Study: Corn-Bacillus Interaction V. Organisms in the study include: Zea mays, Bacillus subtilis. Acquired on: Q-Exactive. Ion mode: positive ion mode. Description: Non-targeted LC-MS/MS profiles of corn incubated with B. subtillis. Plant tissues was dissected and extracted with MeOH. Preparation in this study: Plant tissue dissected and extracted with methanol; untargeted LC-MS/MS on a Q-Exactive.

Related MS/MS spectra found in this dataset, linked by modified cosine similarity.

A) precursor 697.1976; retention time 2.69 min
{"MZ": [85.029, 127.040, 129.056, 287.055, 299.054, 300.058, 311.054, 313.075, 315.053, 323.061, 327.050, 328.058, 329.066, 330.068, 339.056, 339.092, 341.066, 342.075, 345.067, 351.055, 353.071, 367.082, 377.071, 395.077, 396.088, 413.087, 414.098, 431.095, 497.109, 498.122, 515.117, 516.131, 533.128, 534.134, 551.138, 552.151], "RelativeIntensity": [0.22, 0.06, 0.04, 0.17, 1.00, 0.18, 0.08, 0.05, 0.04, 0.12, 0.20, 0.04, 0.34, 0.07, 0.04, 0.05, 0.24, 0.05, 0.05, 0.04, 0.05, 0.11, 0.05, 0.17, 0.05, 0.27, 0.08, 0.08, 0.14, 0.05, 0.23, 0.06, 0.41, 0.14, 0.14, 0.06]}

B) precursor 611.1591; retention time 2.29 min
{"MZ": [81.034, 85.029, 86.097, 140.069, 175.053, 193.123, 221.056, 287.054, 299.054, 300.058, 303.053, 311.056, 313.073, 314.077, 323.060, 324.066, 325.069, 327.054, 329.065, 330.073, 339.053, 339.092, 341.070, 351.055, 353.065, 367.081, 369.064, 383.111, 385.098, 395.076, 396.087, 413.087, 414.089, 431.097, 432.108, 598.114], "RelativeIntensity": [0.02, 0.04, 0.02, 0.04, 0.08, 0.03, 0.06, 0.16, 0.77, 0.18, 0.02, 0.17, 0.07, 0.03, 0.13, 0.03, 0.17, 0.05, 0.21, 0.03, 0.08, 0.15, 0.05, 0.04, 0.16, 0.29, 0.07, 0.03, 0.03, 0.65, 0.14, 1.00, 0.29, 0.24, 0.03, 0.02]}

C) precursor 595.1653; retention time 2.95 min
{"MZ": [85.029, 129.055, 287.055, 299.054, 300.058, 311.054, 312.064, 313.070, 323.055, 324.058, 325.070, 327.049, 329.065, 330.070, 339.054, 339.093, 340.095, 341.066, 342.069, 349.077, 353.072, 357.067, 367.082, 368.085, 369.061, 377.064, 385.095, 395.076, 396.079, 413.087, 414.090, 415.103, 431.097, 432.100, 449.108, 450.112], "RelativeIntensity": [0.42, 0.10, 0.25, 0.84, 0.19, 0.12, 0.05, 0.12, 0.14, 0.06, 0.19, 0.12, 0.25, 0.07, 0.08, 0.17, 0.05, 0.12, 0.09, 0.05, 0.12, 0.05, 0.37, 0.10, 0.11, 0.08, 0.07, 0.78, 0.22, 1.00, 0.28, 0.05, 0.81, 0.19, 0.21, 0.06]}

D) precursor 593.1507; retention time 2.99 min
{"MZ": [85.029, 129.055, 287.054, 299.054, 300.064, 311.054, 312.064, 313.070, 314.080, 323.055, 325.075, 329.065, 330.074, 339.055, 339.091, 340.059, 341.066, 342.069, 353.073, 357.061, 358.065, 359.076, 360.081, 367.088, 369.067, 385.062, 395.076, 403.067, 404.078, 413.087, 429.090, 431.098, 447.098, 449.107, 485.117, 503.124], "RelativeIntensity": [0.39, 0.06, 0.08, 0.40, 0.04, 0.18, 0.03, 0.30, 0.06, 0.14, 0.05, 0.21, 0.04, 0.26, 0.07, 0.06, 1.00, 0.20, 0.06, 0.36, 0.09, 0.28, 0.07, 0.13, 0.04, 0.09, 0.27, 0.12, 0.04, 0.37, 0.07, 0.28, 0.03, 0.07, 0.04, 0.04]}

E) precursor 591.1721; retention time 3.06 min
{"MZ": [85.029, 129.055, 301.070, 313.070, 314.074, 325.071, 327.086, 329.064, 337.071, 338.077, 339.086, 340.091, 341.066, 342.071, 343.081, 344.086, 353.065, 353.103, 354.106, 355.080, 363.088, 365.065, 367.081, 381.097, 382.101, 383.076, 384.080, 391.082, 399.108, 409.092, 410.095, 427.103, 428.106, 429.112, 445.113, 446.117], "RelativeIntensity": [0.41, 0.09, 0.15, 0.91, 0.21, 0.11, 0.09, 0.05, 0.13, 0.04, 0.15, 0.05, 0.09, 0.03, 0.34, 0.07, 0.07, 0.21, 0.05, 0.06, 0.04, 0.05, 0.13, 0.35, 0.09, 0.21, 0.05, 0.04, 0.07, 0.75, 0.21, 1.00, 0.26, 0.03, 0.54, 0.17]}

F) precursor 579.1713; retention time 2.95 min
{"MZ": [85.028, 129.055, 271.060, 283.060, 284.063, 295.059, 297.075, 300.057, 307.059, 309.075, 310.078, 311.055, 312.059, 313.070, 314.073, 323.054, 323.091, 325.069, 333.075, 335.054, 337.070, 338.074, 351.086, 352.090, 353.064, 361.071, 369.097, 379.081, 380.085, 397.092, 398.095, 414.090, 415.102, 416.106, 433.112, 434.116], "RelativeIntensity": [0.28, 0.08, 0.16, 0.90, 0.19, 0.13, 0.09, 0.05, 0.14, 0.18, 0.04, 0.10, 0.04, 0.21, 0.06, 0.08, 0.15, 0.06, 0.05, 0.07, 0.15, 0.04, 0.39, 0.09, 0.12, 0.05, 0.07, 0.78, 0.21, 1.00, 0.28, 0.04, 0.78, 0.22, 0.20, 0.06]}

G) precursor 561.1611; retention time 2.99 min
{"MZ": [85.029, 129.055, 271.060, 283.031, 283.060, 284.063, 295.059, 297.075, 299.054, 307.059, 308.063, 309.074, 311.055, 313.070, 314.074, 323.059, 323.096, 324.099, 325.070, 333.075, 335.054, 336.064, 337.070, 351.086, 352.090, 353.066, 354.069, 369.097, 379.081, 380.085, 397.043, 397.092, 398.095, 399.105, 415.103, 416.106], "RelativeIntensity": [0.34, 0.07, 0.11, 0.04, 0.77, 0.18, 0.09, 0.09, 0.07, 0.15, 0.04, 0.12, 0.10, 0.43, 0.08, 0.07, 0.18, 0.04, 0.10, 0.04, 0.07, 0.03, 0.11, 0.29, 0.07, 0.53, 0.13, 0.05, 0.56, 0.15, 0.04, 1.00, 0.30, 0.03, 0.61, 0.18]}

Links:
E vs G: delta m/z 30.011, +CH2O
F vs G: delta m/z 18.010, +H2O
C vs F: delta m/z 15.994, +O
B vs C: delta m/z 15.994, +O
A vs C: delta m/z 102.032, +C4H6O3
C vs D: delta m/z 2.015, +H2

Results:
G: cassiaoccidentalin A, CC1OC(c2c(O)cc3oc(-c4ccc(O)cc4)cc(=O)c3c2O)C(OC2OC(C)C(O)C(O)C2O)C(=O)C1O or a close isomer (C27H28O13, [M+H]+). Likely class: Flavonoids.
E: Level 3: related to the [M+H]+ ion of Cassiaoccidentalin A, CC1OC(c2c(O)cc3oc(-c4ccc(O)cc4)cc(=O)c3c2O)C(OC2OC(C)C(O)C(O)C2O)C(=O)C1O, with +CH2O (+30.0106 Da). That gives C28H30O14 ([M+H]+). The scaffold is a hypothesis.
F: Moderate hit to isovitexin 2''-O-rhamnoside, CC1OC(OC2C(c3c(O)cc4oc(-c5ccc(O)cc5)cc(=O)c4c3O)OC(CO)C(O)C2O)C(O)C(O)C1O; C27H30O14 as [M+H]+. The formula is firmer than the structure. Ambiguous: Vitexin-2''-O-rhamnoside (CC1OC(OC2C(c3c(O)cc(O)c4c(=O)cc(-c5ccc(O)cc5)oc34)OC(CO)C(O)C2O)C(O)C(O)C1O) fits too. Class: Phenylpropanoids and polyketides > Flavonoids.
C: Composition C27H31O15+; not identified further.
B: Composition C27H31O16+; not identified further. Likely class: Flavonoids.
A: Ion formula probably C31H37O18+.
D: C27H29O15+; most likely C27H28O15 as [M+H]+. No structure assigned. Likely class: Flavonoids.
